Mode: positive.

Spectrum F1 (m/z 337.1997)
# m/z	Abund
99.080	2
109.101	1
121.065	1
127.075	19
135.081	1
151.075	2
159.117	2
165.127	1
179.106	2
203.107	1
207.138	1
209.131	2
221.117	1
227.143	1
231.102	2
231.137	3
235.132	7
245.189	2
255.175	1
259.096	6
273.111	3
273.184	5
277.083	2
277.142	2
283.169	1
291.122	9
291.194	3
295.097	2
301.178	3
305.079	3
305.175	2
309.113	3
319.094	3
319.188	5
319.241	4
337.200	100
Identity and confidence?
Ion formula C19H29O5+; adduct and structure open. Eluted at 6.8 min.

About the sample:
Source given for the study: environmental samples
Instrument: LTQ Orbitrap Elite
Material: sea spray aerosol on filter
Study: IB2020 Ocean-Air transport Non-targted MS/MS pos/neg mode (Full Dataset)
